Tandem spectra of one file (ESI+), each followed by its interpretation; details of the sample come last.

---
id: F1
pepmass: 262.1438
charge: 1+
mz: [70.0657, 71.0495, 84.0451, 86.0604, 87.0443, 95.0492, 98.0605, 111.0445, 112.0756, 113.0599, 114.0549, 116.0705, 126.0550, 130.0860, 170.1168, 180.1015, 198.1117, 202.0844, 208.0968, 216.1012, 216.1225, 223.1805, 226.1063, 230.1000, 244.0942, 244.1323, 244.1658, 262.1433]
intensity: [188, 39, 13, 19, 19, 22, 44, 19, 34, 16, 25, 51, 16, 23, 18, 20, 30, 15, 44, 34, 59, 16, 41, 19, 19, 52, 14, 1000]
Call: The ion is C15H20NO3+. (p = 0.97). RT = 1.6 min.
Peaks: 70.0657 C4H8N+; 71.0495 C4H7O+; 84.0451 C4H6NO+; 86.0604 C4H8NO+; 87.0443 C4H7O2+; 95.0492 C6H7O+; 98.0605 C5H8NO+; 111.0445 C6H7O2+; 112.0756 C6H10NO+; 113.0599 C6H9O2+; 114.0549 C5H8NO2+; 116.0705 C5H10NO2+; 126.0550 C6H8NO2+; 130.0860 C6H12NO2+; 180.1015 C10H14NO2+ (C5H6O lost); 208.0968 C11H14NO3+ (C4H6 lost); 262.1433 C15H20NO3+ precursor

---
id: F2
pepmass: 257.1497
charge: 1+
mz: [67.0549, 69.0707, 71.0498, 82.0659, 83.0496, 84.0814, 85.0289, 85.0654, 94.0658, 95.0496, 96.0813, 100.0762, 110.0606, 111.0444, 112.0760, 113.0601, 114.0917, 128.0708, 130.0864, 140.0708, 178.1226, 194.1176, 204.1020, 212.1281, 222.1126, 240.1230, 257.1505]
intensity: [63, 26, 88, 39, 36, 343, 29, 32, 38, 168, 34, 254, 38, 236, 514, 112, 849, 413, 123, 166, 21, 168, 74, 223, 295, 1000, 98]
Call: The ion is C12H21N2O4+. (p = 0.99). RT = 1.7 min.
Peaks: 67.0549 C5H7+; 71.0498 C4H7O+; 84.0814 C5H10N+; 95.0496 C6H7O+; 100.0762 C5H10NO+; 111.0444 C6H7O2+; 112.0760 C6H10NO+; 113.0601 C6H9O2+; 114.0917 C6H12NO+; 128.0708 C6H10NO2+; 130.0864 C6H12NO2+; 140.0708 C7H10NO2+; 194.1176 C11H16NO2+ (CH5NO2 lost); 204.1020 C12H14NO2+ (2 H2O + NH3 lost); 212.1281 C11H18NO3+ (CH3NO lost); 222.1126 C12H16NO3+ (H2O + NH3 lost); 240.1230 C12H18NO4+ (NH3 lost); 257.1505 C12H21N2O4+ precursor

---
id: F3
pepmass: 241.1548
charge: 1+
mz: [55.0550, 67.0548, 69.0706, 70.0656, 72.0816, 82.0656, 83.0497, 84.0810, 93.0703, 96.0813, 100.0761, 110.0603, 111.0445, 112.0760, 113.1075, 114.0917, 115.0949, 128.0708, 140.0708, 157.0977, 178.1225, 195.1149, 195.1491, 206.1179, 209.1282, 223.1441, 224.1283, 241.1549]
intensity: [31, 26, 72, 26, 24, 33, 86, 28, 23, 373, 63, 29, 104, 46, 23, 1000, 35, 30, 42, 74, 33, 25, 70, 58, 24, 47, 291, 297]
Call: The ion is C12H21N2O3+. (p = 1.00). RT = 1.7 min.
Peaks: 69.0706 C5H9+; 83.0497 C5H7O+; 96.0813 C6H10N+; 100.0761 C5H10NO+; 111.0445 C6H7O2+; 112.0760 C6H10NO+; 114.0917 C6H12NO+; 140.0708 C7H10NO2+; 157.0977 C7H13N2O2+ (C5H8O lost); 195.1491 C11H19N2O+ (CH2O2 lost); 206.1179 C12H16NO2+ (H2O + NH3 lost); 223.1441 C12H19N2O2+ (H2O lost); 224.1283 C12H18NO3+ (NH3 lost); 241.1549 C12H21N2O3+ precursor

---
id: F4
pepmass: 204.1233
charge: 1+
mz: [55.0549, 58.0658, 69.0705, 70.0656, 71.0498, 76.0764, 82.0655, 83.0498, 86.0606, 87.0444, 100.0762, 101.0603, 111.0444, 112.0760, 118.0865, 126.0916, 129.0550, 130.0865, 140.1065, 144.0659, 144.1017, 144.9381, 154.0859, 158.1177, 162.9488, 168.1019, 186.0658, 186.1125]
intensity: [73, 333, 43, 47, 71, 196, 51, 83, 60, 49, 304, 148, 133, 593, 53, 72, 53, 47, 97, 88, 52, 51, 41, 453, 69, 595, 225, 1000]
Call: The ion is C9H18NO4+. (p = 0.99). RT = 1.5 min.
Peaks: 55.0549 C4H7+; 58.0658 C3H8N+; 69.0705 C5H9+; 70.0656 C4H8N+; 71.0498 C4H7O+; 76.0764 C3H10NO+; 82.0655 C5H8N+; 83.0498 C5H7O+; 86.0606 C4H8NO+; 87.0444 C4H7O2+; 100.0762 C5H10NO+; 101.0603 C5H9O2+; 111.0444 C6H7O2+ (C3H11NO2 lost); 112.0760 C6H10NO+ (C3H8O3 lost); 118.0865 C5H12NO2+ (C4H6O2 lost); 126.0916 C7H12NO+ (C2H6O3 lost); 129.0550 C6H9O3+ (C3H9NO lost); 130.0865 C6H12NO2+ (C3H6O2 lost); 140.1065 C8H14NO+ (CH2O2 + H2O lost); 144.0659 C6H10NO3+ (C3H8O lost); 144.1017 C7H14NO2+ (C2H4O2 lost); 154.0859 C8H12NO2+ (CH6O2 lost); 158.1177 C8H16NO2+ (CH2O2 lost); 168.1019 C9H14NO2+ (2 H2O lost); 186.1125 C9H16NO3+ (H2O lost)

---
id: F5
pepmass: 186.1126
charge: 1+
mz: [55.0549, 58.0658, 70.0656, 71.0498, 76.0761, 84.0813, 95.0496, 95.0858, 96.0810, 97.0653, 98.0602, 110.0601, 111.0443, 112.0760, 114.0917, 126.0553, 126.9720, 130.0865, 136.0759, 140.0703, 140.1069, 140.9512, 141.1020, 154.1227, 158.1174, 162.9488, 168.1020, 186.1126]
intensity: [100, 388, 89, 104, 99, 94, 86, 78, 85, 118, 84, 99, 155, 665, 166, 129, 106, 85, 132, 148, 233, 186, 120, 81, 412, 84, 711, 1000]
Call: The ion is C9H16NO3+. (p = 0.97) Co-elutes with F4, which gives this ion as a fragment: possibly formed in the source. RT = 1.5 min.
Peaks: 55.0549 C4H7+; 58.0658 C3H8N+; 70.0656 C4H8N+; 71.0498 C4H7O+; 76.0761 C3H10NO+; 84.0813 C5H10N+; 95.0496 C6H7O+ (C3H9NO2 lost); 95.0858 C7H11+ (C2H5NO3 lost); 96.0810 C6H10N+ (C3H6O3 lost); 97.0653 C6H9O+ (C3H7NO2 lost); 98.0602 C5H8NO+ (C4H8O2 lost); 110.0601 C6H8NO+ (C3H8O2 lost); 111.0443 C6H7O2+ (C3H9NO lost); 112.0760 C6H10NO+ (C3H6O2 lost); 114.0917 C6H12NO+ (C3H4O2 lost); 126.0553 C6H8NO2+ (C3H8O lost); 130.0865 C6H12NO2+ (C3H4O lost); 136.0759 C8H10NO+ (CH6O2 lost); 140.0703 C7H10NO2+ (C2H6O lost); 140.1069 C8H14NO+ (CH2O2 lost); 158.1174 C8H16NO2+ (CO lost); 168.1020 C9H14NO2+ (H2O lost); 186.1126 C9H16NO3+ precursor

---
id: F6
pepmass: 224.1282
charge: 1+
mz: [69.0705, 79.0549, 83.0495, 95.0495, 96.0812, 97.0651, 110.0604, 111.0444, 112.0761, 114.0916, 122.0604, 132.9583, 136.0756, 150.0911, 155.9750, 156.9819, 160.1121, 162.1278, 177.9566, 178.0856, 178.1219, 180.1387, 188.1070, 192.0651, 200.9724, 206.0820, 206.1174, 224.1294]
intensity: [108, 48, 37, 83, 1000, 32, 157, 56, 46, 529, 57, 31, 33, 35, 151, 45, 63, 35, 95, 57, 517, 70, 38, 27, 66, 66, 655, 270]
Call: The ion is C12H18NO3+. (p = 1.00). RT = 1.6 min.
Peaks: 69.0705 C5H9+; 79.0549 C6H7+; 95.0495 C6H7O+; 96.0812 C6H10N+; 110.0604 C6H8NO+; 111.0444 C6H7O2+; 112.0761 C6H10NO+; 114.0916 C6H12NO+; 122.0604 C7H8NO+; 160.1121 C11H14N+ (CH2O2 + H2O lost); 180.1387 C11H18NO+ (CO2 lost); 206.1174 C12H16NO2+ (H2O lost); 224.1294 C12H18NO3+ precursor

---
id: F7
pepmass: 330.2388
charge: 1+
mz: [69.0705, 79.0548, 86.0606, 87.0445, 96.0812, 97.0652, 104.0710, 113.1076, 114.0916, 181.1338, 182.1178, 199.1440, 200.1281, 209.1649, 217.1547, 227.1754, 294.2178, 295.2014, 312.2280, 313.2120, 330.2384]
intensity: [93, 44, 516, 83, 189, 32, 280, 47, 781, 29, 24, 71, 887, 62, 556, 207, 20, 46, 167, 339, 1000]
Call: Ion C16H32N3O4+, likely [M+H]+ of C16H31N3O4; structure open. (p = 1.00). RT = 1.5 min.
Peaks: 69.0705 C5H9+; 79.0548 C6H7+; 86.0606 C4H8NO+; 87.0445 C4H7O2+; 96.0812 C6H10N+; 104.0710 C4H10NO2+; 113.1076 C6H13N2+; 114.0916 C6H12NO+; 199.1440 C10H19N2O2+; 200.1281 C10H18NO3+; 209.1649 C12H21N2O+; 217.1547 C10H21N2O3+; 227.1754 C12H23N2O2+; 330.2384 C16H32N3O4+ precursor
Candidates for C16H31N3O4 [M+H]+, with the chance of each: NCCCCCC(=O)NCCCCCC(=O)NCCCC(=O)O (in silico) (21%); none of these (79%)

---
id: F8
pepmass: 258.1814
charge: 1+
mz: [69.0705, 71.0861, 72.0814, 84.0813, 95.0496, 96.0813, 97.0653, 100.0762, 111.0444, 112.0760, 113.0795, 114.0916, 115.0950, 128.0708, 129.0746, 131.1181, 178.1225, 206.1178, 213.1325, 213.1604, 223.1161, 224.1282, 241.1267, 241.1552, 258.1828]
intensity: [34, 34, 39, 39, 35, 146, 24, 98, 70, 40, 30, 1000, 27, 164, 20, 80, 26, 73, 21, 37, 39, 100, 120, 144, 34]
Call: The ion is C12H24N3O3+. Likely class: Fatty Acyls. (p = 1.00). RT = 1.7 min.
Peaks: 96.0813 C6H10N+; 100.0762 C5H10NO+; 111.0444 C6H7O2+; 114.0916 C6H12NO+; 128.0708 C6H10NO2+; 131.1181 C6H15N2O+; 241.1552 C12H21N2O3+ (NH3 lost); 258.1828 C12H24N3O3+ precursor

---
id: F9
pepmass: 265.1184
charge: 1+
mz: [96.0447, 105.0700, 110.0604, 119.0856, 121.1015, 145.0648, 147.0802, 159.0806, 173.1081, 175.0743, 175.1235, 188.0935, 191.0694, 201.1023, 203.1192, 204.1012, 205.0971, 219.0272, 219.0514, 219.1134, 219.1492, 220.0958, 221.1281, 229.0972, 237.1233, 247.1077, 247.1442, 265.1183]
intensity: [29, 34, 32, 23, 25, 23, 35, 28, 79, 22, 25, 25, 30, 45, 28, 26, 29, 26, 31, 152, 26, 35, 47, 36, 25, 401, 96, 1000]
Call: The ion is C13H17N2O4+. (p = 0.99). RT = 1.5 min.
Peaks: 96.0447 C5H6NO+; 105.0700 C8H9+; 110.0604 C6H8NO+; 119.0856 C9H11+; 121.1015 C9H13+; 145.0648 C10H9O+; 147.0802 C10H11O+; 159.0806 C11H11O+; 173.1081 C11H13N2+ (C2H4O4 lost); 175.1235 C11H15N2+ (C2H2O4 lost); 201.1023 C12H13N2O+ (CH2O2 + H2O lost); 203.1192 C12H15N2O+ (CH2O3 lost); 205.0971 C11H13N2O2+ (C2H4O2 lost); 219.1134 C12H15N2O2+ (CH2O2 lost); 229.0972 C13H13N2O2+ (2 H2O lost); 237.1233 C12H17N2O3+ (CO lost); 247.1077 C13H15N2O3+ (H2O lost); 265.1183 C13H17N2O4+ precursor

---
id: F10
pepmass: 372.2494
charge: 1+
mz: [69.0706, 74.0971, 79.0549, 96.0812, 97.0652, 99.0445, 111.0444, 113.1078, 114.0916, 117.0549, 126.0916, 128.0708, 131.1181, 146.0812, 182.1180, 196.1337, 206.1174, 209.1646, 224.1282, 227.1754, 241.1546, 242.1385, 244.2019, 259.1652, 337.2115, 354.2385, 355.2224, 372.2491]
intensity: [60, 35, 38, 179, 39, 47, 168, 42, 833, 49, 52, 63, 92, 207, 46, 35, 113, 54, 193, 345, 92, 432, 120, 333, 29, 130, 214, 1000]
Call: Ion C18H34N3O5+, likely [M+H]+ of C18H33N3O5; structure open. (p = 0.91). RT = 1.6 min.
Peaks: 69.0706 C5H9+; 74.0971 C4H12N+; 79.0549 C6H7+; 96.0812 C6H10N+; 97.0652 C6H9O+; 99.0445 C5H7O2+; 111.0444 C6H7O2+; 113.1078 C6H13N2+; 114.0916 C6H12NO+; 117.0549 C5H9O3+; 126.0916 C7H12NO+; 128.0708 C6H10NO2+; 131.1181 C6H15N2O+; 146.0812 C6H12NO3+; 182.1180 C10H16NO2+; 196.1337 C11H18NO2+; 209.1646 C12H21N2O+; 224.1282 C12H18NO3+; 227.1754 C12H23N2O2+; 241.1546 C12H21N2O3+; 242.1385 C12H20NO4+; 244.2019 C12H26N3O2+; 259.1652 C12H23N2O4+; 372.2491 C18H34N3O5+ precursor

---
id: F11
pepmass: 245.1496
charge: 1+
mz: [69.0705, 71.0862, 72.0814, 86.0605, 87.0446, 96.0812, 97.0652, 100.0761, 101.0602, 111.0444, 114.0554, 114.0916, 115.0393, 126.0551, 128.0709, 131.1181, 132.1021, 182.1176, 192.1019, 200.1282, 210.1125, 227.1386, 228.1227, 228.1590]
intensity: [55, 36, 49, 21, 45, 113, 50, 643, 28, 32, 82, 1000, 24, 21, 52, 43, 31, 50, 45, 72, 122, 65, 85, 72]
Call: Ion C11H21N2O4+, likely [M+H]+ of C11H20N2O4; structure open. (p = 0.87). RT = 1.7 min.
Peaks: 69.0705 C5H9+; 72.0814 C4H10N+; 87.0446 C4H7O2+; 96.0812 C6H10N+; 97.0652 C6H9O+; 100.0761 C5H10NO+; 114.0554 C5H8NO2+; 114.0916 C6H12NO+; 128.0709 C6H10NO2+; 131.1181 C6H15N2O+; 182.1176 C10H16NO2+ (CH5NO2 lost); 192.1019 C11H14NO2+ (2 H2O + NH3 lost); 200.1282 C10H18NO3+ (CH3NO lost); 210.1125 C11H16NO3+ (H2O + NH3 lost)

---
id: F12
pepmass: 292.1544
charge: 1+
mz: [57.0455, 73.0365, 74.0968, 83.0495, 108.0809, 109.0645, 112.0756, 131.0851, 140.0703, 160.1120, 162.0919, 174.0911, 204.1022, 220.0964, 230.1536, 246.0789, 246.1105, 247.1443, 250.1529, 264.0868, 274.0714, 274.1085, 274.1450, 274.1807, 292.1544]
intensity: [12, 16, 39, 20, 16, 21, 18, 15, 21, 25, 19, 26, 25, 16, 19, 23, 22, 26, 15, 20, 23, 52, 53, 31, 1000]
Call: The ion is C16H22NO4+. (p = 0.93). RT = 1.6 min.
Peaks: 74.0968 C4H12N+; 83.0495 C5H7O+; 108.0809 C7H10N+; 109.0645 C7H9O+; 112.0756 C6H10NO+; 131.0851 C10H11+; 140.0703 C7H10NO2+; 160.1120 C11H14N+; 162.0919 C10H12NO+; 174.0911 C11H12NO+; 204.1022 C12H14NO2+ (C4H8O2 lost); 274.1450 C16H20NO3+ (H2O lost); 292.1544 C16H22NO4+ precursor

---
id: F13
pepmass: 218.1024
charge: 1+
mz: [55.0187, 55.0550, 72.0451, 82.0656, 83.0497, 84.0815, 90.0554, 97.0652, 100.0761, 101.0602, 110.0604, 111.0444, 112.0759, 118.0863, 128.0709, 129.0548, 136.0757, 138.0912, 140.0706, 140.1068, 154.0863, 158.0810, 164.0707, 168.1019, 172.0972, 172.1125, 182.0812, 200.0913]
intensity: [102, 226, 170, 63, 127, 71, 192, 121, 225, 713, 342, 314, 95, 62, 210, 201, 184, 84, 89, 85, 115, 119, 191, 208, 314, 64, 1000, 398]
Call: Ion C9H16NO5+, likely [M+H]+ of C9H15NO5; structure open. (p = 0.97). RT = 1.5 min.
Peaks: 55.0187 C3H3O+; 55.0550 C4H7+; 72.0451 C3H6NO+; 82.0656 C5H8N+; 83.0497 C5H7O+; 84.0815 C5H10N+; 90.0554 C3H8NO2+; 97.0652 C6H9O+; 100.0761 C5H10NO+; 101.0602 C5H9O2+; 110.0604 C6H8NO+; 111.0444 C6H7O2+; 112.0759 C6H10NO+; 118.0863 C5H12NO2+; 128.0709 C6H10NO2+ (C3H6O3 lost); 129.0548 C6H9O3+ (C3H7NO2 lost); 136.0757 C8H10NO+ (CH6O4 lost); 138.0912 C8H12NO+ (CH4O4 lost); 140.0706 C7H10NO2+ (C2H6O3 lost); 140.1068 C8H14NO+ (CH2O4 lost); 154.0863 C8H12NO2+ (CH2O2 + H2O lost); 158.0810 C7H12NO3+ (C2H4O2 lost); 164.0707 C9H10NO2+ (3 H2O lost); 172.0972 C8H14NO3+ (CH2O2 lost); 182.0812 C9H12NO3+ (2 H2O lost)

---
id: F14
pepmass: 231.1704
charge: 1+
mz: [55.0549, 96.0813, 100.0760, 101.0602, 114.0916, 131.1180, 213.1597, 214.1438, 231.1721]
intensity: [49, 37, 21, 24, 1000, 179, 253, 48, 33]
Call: The ion is C11H23N2O3+. (p = 0.96). RT = 1.8 min.
Peaks: 55.0549 C4H7+; 114.0916 C6H12NO+; 131.1180 C6H15N2O+; 213.1597 C11H21N2O2+ (H2O lost); 214.1438 C11H20NO3+ (NH3 lost); 231.1721 C11H23N2O3+ precursor

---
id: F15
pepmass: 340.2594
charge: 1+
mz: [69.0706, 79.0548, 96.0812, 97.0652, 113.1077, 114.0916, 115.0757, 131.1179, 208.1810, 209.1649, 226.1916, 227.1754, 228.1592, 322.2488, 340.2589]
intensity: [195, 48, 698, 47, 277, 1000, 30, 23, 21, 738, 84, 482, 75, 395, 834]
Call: The ion is C18H34N3O3+. Likely class: Lactams. (p = 0.99). RT = 1.7 min.
Peaks: 69.0706 C5H9+; 79.0548 C6H7+; 96.0812 C6H10N+; 97.0652 C6H9O+; 113.1077 C6H13N2+; 114.0916 C6H12NO+; 209.1649 C12H21N2O+; 226.1916 C12H24N3O+; 227.1754 C12H23N2O2+; 228.1592 C12H22NO3+; 340.2589 C18H34N3O3+ precursor

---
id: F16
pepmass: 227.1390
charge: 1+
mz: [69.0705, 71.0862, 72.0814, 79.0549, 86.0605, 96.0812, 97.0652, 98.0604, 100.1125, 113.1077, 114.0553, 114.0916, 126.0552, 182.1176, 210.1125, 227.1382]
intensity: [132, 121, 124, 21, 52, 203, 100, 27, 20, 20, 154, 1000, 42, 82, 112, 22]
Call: The ion is C11H19N2O3+. (p = 1.00). RT = 1.8 min.
Peaks: 69.0705 C5H9+; 71.0862 C5H11+; 72.0814 C4H10N+; 86.0605 C4H8NO+; 96.0812 C6H10N+; 97.0652 C6H9O+; 114.0553 C5H8NO2+; 114.0916 C6H12NO+; 126.0552 C6H8NO2+; 182.1176 C10H16NO2+ (CH3NO lost); 210.1125 C11H16NO3+ (NH3 lost); 227.1382 C11H19N2O3+ precursor

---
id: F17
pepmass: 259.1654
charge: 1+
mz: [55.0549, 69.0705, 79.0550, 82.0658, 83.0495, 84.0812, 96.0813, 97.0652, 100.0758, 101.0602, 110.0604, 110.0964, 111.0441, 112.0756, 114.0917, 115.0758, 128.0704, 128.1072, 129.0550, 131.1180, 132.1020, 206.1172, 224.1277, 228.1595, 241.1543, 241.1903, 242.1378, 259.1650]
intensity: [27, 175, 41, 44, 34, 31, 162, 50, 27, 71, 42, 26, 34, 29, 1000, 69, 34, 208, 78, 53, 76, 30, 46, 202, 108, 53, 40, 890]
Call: Ion C12H23N2O4+, likely [M+H]+ of C12H22N2O4; structure open. (p = 0.91). RT = 1.5 min.
Peaks: 69.0705 C5H9+; 79.0550 C6H7+; 82.0658 C5H8N+; 96.0813 C6H10N+; 97.0652 C6H9O+; 101.0602 C5H9O2+; 110.0604 C6H8NO+; 114.0917 C6H12NO+; 115.0758 C6H11O2+; 128.1072 C7H14NO+; 129.0550 C6H9O3+; 131.1180 C6H15N2O+; 132.1020 C6H14NO2+; 259.1650 C12H23N2O4+ precursor
Candidates for C12H22N2O4 [M+H]+, with the chance of each: NC(=O)CCCCCNC(=O)CCCCC(=O)O (in silico) (15%); none of these (85%)

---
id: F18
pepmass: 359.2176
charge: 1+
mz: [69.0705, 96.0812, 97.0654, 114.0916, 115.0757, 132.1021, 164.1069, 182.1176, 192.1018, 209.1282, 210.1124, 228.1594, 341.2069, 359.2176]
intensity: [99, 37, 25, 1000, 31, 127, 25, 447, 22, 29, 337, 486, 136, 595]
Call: Ion C17H31N2O6+, likely [M+H]+ of C17H30N2O6; structure open. (p = 0.99). RT = 1.8 min.
Peaks: 69.0705 C5H9+; 114.0916 C6H12NO+; 132.1021 C6H14NO2+; 182.1176 C10H16NO2+; 210.1124 C11H16NO3+; 228.1594 C12H22NO3+; 359.2176 C17H31N2O6+ precursor
Candidates for C17H30N2O6 [M+H]+, with the chance of each: O=C(O)CCCCCNC(=O)CCCCCNC(=O)CCCC(=O)O (in silico) (19%); none of these (81%)

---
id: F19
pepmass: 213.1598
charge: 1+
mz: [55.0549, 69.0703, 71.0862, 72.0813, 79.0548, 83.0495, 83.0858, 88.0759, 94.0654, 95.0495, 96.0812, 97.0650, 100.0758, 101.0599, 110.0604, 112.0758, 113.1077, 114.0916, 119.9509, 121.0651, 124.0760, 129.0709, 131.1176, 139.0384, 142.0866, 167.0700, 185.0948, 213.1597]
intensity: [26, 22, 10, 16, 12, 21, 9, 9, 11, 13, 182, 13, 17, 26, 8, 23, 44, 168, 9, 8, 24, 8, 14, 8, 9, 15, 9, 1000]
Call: The ion is C11H21N2O2+. (p = 1.00). RT = 1.6 min.
Peaks: 55.0549 C4H7+; 69.0703 C5H9+; 71.0862 C5H11+; 72.0813 C4H10N+; 79.0548 C6H7+; 83.0495 C5H7O+; 83.0858 C6H11+; 88.0759 C4H10NO+; 94.0654 C6H8N+; 95.0495 C6H7O+; 96.0812 C6H10N+; 97.0650 C6H9O+; 100.0758 C5H10NO+; 101.0599 C5H9O2+; 110.0604 C6H8NO+; 112.0758 C6H10NO+; 113.1077 C6H13N2+; 114.0916 C6H12NO+ (C5H9NO lost); 121.0651 C8H9O+ (C3H12N2O lost); 124.0760 C7H10NO+ (C4H11NO lost); 131.1176 C6H15N2O+ (C5H6O lost); 142.0866 C7H12NO2+ (C4H9N lost); 213.1597 C11H21N2O2+ precursor

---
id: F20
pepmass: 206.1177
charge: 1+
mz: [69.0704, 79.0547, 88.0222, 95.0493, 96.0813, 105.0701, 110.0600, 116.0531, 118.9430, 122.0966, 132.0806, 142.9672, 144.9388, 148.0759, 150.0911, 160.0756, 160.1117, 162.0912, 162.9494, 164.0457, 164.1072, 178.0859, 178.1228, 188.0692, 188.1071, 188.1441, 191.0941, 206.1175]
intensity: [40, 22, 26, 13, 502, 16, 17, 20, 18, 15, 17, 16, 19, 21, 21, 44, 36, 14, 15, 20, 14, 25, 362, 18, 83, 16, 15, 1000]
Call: The ion is C12H16NO2+. (p = 0.99). RT = 1.6 min.
Peaks: 69.0704 C5H9+; 79.0547 C6H7+; 96.0813 C6H10N+; 148.0759 C9H10NO+ (C3H6O lost); 150.0911 C9H12NO+ (C3H4O lost); 160.0756 C10H10NO+ (C2H6O lost); 160.1117 C11H14N+ (CH2O2 lost); 178.0859 C10H12NO2+ (C2H4 lost); 178.1228 C11H16NO+ (CO lost); 188.1071 C12H14NO+ (H2O lost); 206.1175 C12H16NO2+ precursor

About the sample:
Source given for the study: environmental samples
MS platform: Q Exactive
Method: LC-MS/MS positive mode, Q Exactive
Setting: shipboard incubation experiment
Material: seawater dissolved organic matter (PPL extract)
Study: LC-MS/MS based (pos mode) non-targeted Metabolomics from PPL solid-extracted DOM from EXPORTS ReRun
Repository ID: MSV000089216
